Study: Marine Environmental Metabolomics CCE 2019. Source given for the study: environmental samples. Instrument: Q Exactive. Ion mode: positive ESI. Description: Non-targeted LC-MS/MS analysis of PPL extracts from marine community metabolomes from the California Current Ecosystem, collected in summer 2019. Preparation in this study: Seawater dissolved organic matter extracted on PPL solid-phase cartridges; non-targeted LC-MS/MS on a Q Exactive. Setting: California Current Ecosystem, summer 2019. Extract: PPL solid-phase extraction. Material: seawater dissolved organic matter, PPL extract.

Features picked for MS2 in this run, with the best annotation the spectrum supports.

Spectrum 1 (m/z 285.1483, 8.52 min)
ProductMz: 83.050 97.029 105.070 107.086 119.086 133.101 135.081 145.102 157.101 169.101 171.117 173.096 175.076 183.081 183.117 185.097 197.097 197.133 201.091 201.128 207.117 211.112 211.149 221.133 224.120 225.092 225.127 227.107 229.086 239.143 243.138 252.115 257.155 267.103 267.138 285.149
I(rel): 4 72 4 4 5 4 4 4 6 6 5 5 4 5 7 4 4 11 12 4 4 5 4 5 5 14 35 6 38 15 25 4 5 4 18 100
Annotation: Ion formula C18H21O3+; adduct and structure open. Estimated probability 1.00.
Peaks: 285.149: C18H21O3+ (precursor) | 267.138: C18H19O2+ (loss of H2O) | 257.155: C17H21O2+ (loss of CO) | 243.138: C16H19O2+ (loss of C2H2O) | 239.143: C17H19O+ (loss of CH2O2) | 229.086: C14H13O3+ (loss of C4H8) | 227.107: C15H15O2+ (loss of C3H6O) | 225.127: C16H17O+ (loss of C2H4O2) | 225.092: C15H13O2+ (loss of C3H8O) | 221.133: C17H17+ (loss of CH2O2 + H2O) | 211.149: C16H19+ (loss of C2H2O3) | 211.112: C15H15O+ (loss of C3H6O2) | 207.117: C16H15+ (loss of C2H6O3) | 201.128: C14H17O+ (loss of C4H4O2) | 201.091: C13H13O2+ (loss of C5H8O) | 197.133: C15H17+ (loss of C3H4O3) | 197.097: C14H13O+ (loss of C4H8O2) | 185.097: C13H13O+ | 183.117: C14H15+ | 183.081: C13H11O+ | 175.076: C11H11O2+ | 171.117: C13H15+ | 169.101: C13H13+ | 157.101: C12H13+ | 135.081: C9H11O+ | 133.101: C10H13+ | 119.086: C9H11+ | 107.086: C8H11+ | 105.070: C8H9+ | 97.029: C5H5O2+ | 83.050: C5H7O+

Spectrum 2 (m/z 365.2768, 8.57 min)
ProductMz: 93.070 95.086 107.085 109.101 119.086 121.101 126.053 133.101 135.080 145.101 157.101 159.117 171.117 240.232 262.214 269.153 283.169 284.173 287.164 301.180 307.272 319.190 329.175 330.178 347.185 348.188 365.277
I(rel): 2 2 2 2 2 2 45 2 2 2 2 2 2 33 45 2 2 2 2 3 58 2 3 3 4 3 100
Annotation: Lauramidopropyl betaine, CCCCCCCCCCCC(=O)NCCC[N+](C)(C)CC(=O)[O-] or a close isomer (C19H38N2O3, [M+Na]+). Estimated probability 0.90.
Structure candidates for C19H38N2O3 [M+Na]+, most likely first: 90% Lauramidopropyl betaine, CCCCCCCCCCCC(=O)NCCC[N+](C)(C)CC(=O)[O-] | 10% something else
Peaks: 365.277: C19H38N2NaO3+ (precursor) | 307.272: C17H36N2NaO+ (loss of C2H2O2) | 262.214: C15H29NNaO+ | 240.232: C15H30NO+ | 126.053: C4H9NNaO2+ | 121.101: C9H13+

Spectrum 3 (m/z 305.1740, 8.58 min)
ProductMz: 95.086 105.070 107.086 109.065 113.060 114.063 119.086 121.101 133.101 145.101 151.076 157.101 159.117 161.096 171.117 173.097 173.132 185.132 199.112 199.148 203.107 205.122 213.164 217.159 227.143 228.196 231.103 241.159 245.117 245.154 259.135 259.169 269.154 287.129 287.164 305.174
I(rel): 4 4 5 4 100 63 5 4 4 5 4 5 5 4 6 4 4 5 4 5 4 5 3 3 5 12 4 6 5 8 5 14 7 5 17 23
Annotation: Ion formula C18H25O4+; adduct and structure open. Estimated probability 0.99.
Peaks: 305.174: C18H25O4+ (precursor) | 287.164: C18H23O3+ (loss of H2O) | 269.154: C18H21O2+ (loss of 2 H2O) | 245.154: C16H21O2+ (loss of C2H4O2) | 245.117: C15H17O3+ (loss of C3H8O) | 241.159: C17H21O+ (loss of CH2O2 + H2O) | 227.143: C16H19O+ (loss of C2H6O3) | 205.122: C13H17O2+ | 199.148: C15H19+ | 185.132: C14H17+ | 171.117: C13H15+ | 161.096: C11H13O+ | 159.117: C12H15+ | 157.101: C12H13+ | 121.101: C9H13+ | 119.086: C9H11+ | 113.060: C6H9O2+ | 107.086: C8H11+ | 95.086: C7H11+

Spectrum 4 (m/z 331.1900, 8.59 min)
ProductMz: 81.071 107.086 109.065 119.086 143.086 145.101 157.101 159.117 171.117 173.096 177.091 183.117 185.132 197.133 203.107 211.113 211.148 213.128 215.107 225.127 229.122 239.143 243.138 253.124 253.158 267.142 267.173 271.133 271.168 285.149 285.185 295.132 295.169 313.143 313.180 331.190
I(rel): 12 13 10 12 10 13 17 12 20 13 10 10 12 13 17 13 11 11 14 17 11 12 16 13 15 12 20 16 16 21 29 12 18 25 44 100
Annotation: Ion formula C20H27O4+; adduct and structure open. Estimated probability 1.00.
Peaks: 331.190: C20H27O4+ (precursor) | 313.180: C20H25O3+ (loss of H2O) | 295.169: C20H23O2+ (loss of 2 H2O) | 285.185: C19H25O2+ (loss of CH2O2) | 285.149: C18H21O3+ (loss of C2H6O) | 271.133: C17H19O3+ (loss of C3H8O) | 253.158: C18H21O+ (loss of C2H6O3) | 253.124: C17H17O2+ (loss of C3H10O2) | 243.138: C16H19O2+ (loss of C4H8O2) | 239.143: C17H19O+ (loss of C3H8O3) | 229.122: C15H17O2+ | 225.127: C16H17O+ | 215.107: C14H15O2+ | 213.128: C15H17O+ | 211.113: C15H15O+ | 203.107: C13H15O2+ | 197.133: C15H17+ | 185.132: C14H17+ | 183.117: C14H15+ | 177.091: C11H13O2+ | 171.117: C13H15+ | 159.117: C12H15+ | 157.101: C12H13+ | 143.086: C11H11+ | 119.086: C9H11+ | 109.065: C7H9O+ | 107.086: C8H11+ | 81.071: C6H9+

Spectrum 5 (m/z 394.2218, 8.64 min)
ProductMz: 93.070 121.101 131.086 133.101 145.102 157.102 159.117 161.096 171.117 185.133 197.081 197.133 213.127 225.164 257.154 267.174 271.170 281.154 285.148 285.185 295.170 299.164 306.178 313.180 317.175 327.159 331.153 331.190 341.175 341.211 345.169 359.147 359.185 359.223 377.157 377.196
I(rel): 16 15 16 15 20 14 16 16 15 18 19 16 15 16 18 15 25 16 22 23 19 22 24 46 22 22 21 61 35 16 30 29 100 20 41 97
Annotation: Ion C21H32NO6+, likely [M+NH4]+ of C21H28O6; structure open. Estimated probability 0.95.
Peaks: 377.196: C21H29O6+ (loss of NH3) | 359.185: C21H27O5+ (loss of H2O + NH3) | 341.175: C21H25O4+ (loss of 2 H2O + NH3) | 331.190: C20H27O4+ (loss of CH5NO2) | 327.159: C20H23O4+ (loss of CH9NO2) | 317.175: C19H25O4+ (loss of C2H7NO2) | 313.180: C20H25O3+ (loss of CH7NO3) | 299.164: C19H23O3+ (loss of C2H9NO3) | 295.170: C20H23O2+ (loss of CH9NO4) | 285.185: C19H25O2+ | 285.148: C18H21O3+ | 281.154: C19H21O2+ | 271.170: C18H23O2+ | 267.174: C19H23O+ | 257.154: C17H21O2+ | 225.164: C17H21+ | 213.127: C15H17O+ | 197.133: C15H17+ | 197.081: C10H13O4+ | 185.133: C14H17+ | 171.117: C13H15+ | 161.096: C11H13O+ | 159.117: C12H15+ | 157.102: C12H13+ | 133.101: C10H13+ | 131.086: C10H11+ | 121.101: C9H13+ | 93.070: C7H9+

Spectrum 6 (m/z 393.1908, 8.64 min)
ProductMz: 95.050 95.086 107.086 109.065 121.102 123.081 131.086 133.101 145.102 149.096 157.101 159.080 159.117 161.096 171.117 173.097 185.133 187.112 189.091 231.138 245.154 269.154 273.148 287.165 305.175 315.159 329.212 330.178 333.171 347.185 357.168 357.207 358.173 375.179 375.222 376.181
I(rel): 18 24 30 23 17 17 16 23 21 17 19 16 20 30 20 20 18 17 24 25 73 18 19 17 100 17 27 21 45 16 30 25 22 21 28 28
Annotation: Ion formula C21H29O7+; adduct and structure open. Another ion of the same compound would help confirm this. Estimated probability 0.97.
Peaks: 333.171: C19H25O5+ (loss of C2H4O2) | 315.159: C19H23O4+ (loss of C2H6O3) | 305.175: C18H25O4+ (loss of C3H4O3) | 287.165: C18H23O3+ | 273.148: C17H21O3+ | 269.154: C18H21O2+ | 245.154: C16H21O2+ | 231.138: C15H19O2+ | 189.091: C12H13O2+ | 187.112: C13H15O+ | 185.133: C14H17+ | 171.117: C13H15+ | 161.096: C11H13O+ | 159.117: C12H15+ | 159.080: C11H11O+ | 157.101: C12H13+ | 149.096: C10H13O+ | 133.101: C10H13+ | 131.086: C10H11+ | 123.081: C8H11O+ | 121.102: C9H13+ | 109.065: C7H9O+ | 107.086: C8H11+ | 95.086: C7H11+ | 95.050: C6H7O+

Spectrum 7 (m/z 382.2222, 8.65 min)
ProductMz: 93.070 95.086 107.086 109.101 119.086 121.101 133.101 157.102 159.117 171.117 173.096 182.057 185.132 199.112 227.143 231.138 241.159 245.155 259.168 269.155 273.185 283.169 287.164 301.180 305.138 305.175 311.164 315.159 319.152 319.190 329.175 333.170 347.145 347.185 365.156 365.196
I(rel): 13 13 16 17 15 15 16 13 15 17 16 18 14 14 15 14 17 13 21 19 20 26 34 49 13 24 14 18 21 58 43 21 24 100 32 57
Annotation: Ion C20H32NO6+, likely [M+NH4]+ of C20H28O6; structure open. Estimated probability 0.97.
Peaks: 365.196: C20H29O6+ (loss of NH3) | 347.185: C20H27O5+ (loss of H2O + NH3) | 333.170: C19H25O5+ (loss of CH7NO) | 329.175: C20H25O4+ (loss of 2 H2O + NH3) | 315.159: C19H23O4+ (loss of CH9NO2) | 311.164: C20H23O3+ (loss of H9NO3) | 305.175: C18H25O4+ (loss of C2H7NO2) | 301.180: C19H25O3+ (loss of CH7NO3) | 287.164: C18H23O3+ (loss of C2H9NO3) | 283.169: C19H23O2+ (loss of CH9NO4) | 273.185: C18H25O2+ | 269.155: C18H21O2+ | 245.155: C16H21O2+ | 241.159: C17H21O+ | 231.138: C15H19O2+ | 199.112: C14H15O+ | 185.132: C14H17+ | 182.057: C9H10O4+• | 171.117: C13H15+ | 159.117: C12H15+ | 157.102: C12H13+ | 133.101: C10H13+ | 121.101: C9H13+ | 119.086: C9H11+ | 109.101: C8H13+ | 107.086: C8H11+ | 95.086: C7H11+ | 93.070: C7H9+

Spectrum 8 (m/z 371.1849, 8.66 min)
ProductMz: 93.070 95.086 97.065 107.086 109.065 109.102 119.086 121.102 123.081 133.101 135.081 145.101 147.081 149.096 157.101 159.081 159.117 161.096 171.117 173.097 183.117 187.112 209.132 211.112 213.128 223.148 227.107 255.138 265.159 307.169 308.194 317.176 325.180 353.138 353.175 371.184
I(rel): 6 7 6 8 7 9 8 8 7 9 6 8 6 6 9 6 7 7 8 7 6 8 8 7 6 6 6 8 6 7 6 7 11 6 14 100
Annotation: Ion formula C22H27O5+; adduct and structure open. Estimated probability 0.99.
Peaks: 371.184: C22H27O5+ (precursor) | 353.175: C22H25O4+ (loss of H2O) | 325.180: C21H25O3+ (loss of CH2O2) | 317.176: C19H25O4+ (loss of C3H2O) | 307.169: C21H23O2+ (loss of CH2O2 + H2O) | 265.159: C19H21O+ | 255.138: C17H19O2+ | 227.107: C15H15O2+ | 223.148: C17H19+ | 213.128: C15H17O+ | 211.112: C15H15O+ | 209.132: C16H17+ | 187.112: C13H15O+ | 183.117: C14H15+ | 171.117: C13H15+ | 161.096: C11H13O+ | 159.117: C12H15+ | 159.081: C11H11O+ | 157.101: C12H13+ | 149.096: C10H13O+ | 147.081: C10H11O+ | 135.081: C9H11O+ | 133.101: C10H13+ | 123.081: C8H11O+ | 121.102: C9H13+ | 119.086: C9H11+ | 109.102: C8H13+ | 109.065: C7H9O+ | 107.086: C8H11+ | 97.065: C6H9O+ | 95.086: C7H11+ | 93.070: C7H9+

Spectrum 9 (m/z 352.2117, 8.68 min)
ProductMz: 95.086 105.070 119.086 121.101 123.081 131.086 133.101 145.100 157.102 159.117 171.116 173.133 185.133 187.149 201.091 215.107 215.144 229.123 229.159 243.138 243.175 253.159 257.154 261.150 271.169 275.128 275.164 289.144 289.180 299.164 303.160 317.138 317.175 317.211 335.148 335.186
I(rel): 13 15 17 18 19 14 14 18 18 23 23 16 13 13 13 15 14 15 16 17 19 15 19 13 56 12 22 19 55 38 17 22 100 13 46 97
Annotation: Ion C19H30NO5+, likely [M+NH4]+ of C19H26O5; structure open. Estimated probability 0.98.
Peaks: 335.186: C19H27O5+ (loss of NH3) | 317.175: C19H25O4+ (loss of H2O + NH3) | 303.160: C18H23O4+ (loss of CH7NO) | 299.164: C19H23O3+ (loss of 2 H2O + NH3) | 289.180: C18H25O3+ (loss of CH5NO2) | 289.144: C17H21O4+ (loss of C2H9NO) | 275.164: C17H23O3+ (loss of C2H7NO2) | 275.128: C16H19O4+ (loss of C3H11NO) | 261.150: C16H21O3+ (loss of C3H9NO2) | 257.154: C17H21O2+ (loss of C2H9NO3) | 253.159: C18H21O+ (loss of CH9NO4) | 243.175: C17H23O+ | 243.138: C16H19O2+ | 229.159: C16H21O+ | 215.144: C15H19O+ | 187.149: C14H19+ | 185.133: C14H17+ | 173.133: C13H17+ | 171.116: C13H15+ | 159.117: C12H15+ | 157.102: C12H13+ | 133.101: C10H13+ | 131.086: C10H11+ | 123.081: C8H11O+ | 121.101: C9H13+ | 119.086: C9H11+ | 105.070: C8H9+ | 95.086: C7H11+

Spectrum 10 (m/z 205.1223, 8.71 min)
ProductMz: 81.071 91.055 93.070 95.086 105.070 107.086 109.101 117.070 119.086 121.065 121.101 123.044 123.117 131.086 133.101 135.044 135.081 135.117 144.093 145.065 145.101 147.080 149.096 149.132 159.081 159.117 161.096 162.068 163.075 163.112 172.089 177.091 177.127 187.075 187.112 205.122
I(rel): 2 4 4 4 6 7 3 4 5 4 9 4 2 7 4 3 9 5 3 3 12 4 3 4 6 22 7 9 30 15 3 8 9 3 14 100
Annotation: Ion formula C13H17O2+; adduct and structure open. Estimated probability 1.00.
Peaks: 205.122: C13H17O2+ (precursor) | 187.112: C13H15O+ (loss of H2O) | 177.127: C12H17O+ (loss of CO) | 177.091: C11H13O2+ (loss of C2H4) | 172.089: C12H12O+• | 163.112: C11H15O+ (loss of C2H2O) | 163.075: C10H11O2+ (loss of C3H6) | 162.068: C10H10O2+• | 161.096: C11H13O+ (loss of C2H4O) | 159.117: C12H15+ (loss of CH2O2) | 159.081: C11H11O+ (loss of C2H6O) | 149.132: C11H17+ (loss of C2O2) | 149.096: C10H13O+ (loss of C3H4O) | 147.080: C10H11O+ (loss of C3H6O) | 145.065: C10H9O+ (loss of C3H8O) | 135.117: C10H15+ (loss of C3H2O2) | 135.081: C9H11O+ (loss of C4H6O) | 135.044: C8H7O2+ (loss of C5H10) | 133.101: C10H13+ (loss of C3H4O2) | 131.086: C10H11+ (loss of C3H6O2) | 123.117: C9H15+ (loss of C4H2O2) | 123.044: C7H7O2+ (loss of C6H10) | 121.101: C9H13+ (loss of C4H4O2) | 121.065: C8H9O+ (loss of C5H8O) | 119.086: C9H11+ (loss of C4H6O2) | 117.070: C9H9+ (loss of C4H8O2) | 109.101: C8H13+ (loss of C5H4O2) | 107.086: C8H11+ (loss of C5H6O2) | 105.070: C8H9+ | 95.086: C7H11+ | 93.070: C7H9+ | 91.055: C7H7+ | 81.071: C6H9+

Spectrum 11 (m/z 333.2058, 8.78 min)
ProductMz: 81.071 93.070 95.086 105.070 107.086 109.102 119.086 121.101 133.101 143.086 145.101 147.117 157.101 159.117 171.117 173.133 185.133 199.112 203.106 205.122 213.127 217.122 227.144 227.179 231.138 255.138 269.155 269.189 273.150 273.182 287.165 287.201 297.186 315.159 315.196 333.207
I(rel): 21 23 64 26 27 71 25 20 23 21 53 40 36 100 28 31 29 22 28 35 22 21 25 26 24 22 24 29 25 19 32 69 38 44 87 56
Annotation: Ion formula C20H29O4+; adduct and structure open. Estimated probability 1.00.
Peaks: 333.207: C20H29O4+ (precursor) | 315.196: C20H27O3+ (loss of H2O) | 297.186: C20H25O2+ (loss of 2 H2O) | 287.201: C19H27O2+ (loss of CH2O2) | 287.165: C18H23O3+ (loss of C2H6O) | 273.150: C17H21O3+ (loss of C3H8O) | 269.155: C18H21O2+ (loss of C2H8O2) | 255.138: C17H19O2+ (loss of C3H10O2) | 231.138: C15H19O2+ | 227.179: C17H23+ | 227.144: C16H19O+ | 217.122: C14H17O2+ | 205.122: C13H17O2+ | 203.106: C13H15O2+ | 199.112: C14H15O+ | 185.133: C14H17+ | 173.133: C13H17+ | 171.117: C13H15+ | 159.117: C12H15+ | 157.101: C12H13+ | 147.117: C11H15+ | 143.086: C11H11+ | 133.101: C10H13+ | 121.101: C9H13+ | 119.086: C9H11+ | 109.102: C8H13+ | 107.086: C8H11+ | 105.070: C8H9+ | 95.086: C7H11+ | 93.070: C7H9+ | 81.071: C6H9+

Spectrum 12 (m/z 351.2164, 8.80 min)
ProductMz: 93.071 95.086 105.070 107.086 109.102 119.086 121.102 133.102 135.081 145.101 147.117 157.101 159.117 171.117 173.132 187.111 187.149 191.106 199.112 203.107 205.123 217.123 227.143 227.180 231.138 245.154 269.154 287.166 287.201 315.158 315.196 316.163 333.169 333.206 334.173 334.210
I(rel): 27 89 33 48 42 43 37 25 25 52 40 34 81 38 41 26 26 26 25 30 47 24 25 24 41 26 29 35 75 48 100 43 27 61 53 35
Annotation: Ion formula C20H31O5+; adduct and structure open. Estimated probability 1.00.
Peaks: 333.206: C20H29O4+ (loss of H2O) | 315.196: C20H27O3+ (loss of 2 H2O) | 287.201: C19H27O2+ (loss of CH2O2 + H2O) | 287.166: C18H23O3+ (loss of C2H8O2) | 269.154: C18H21O2+ (loss of C2H10O3) | 245.154: C16H21O2+ | 231.138: C15H19O2+ | 227.180: C17H23+ | 217.123: C14H17O2+ | 205.123: C13H17O2+ | 203.107: C13H15O2+ | 191.106: C12H15O2+ | 187.149: C14H19+ | 187.111: C13H15O+ | 173.132: C13H17+ | 171.117: C13H15+ | 159.117: C12H15+ | 157.101: C12H13+ | 147.117: C11H15+ | 135.081: C9H11O+ | 133.102: C10H13+ | 121.102: C9H13+ | 119.086: C9H11+ | 109.102: C8H13+ | 107.086: C8H11+ | 105.070: C8H9+ | 95.086: C7H11+ | 93.071: C7H9+
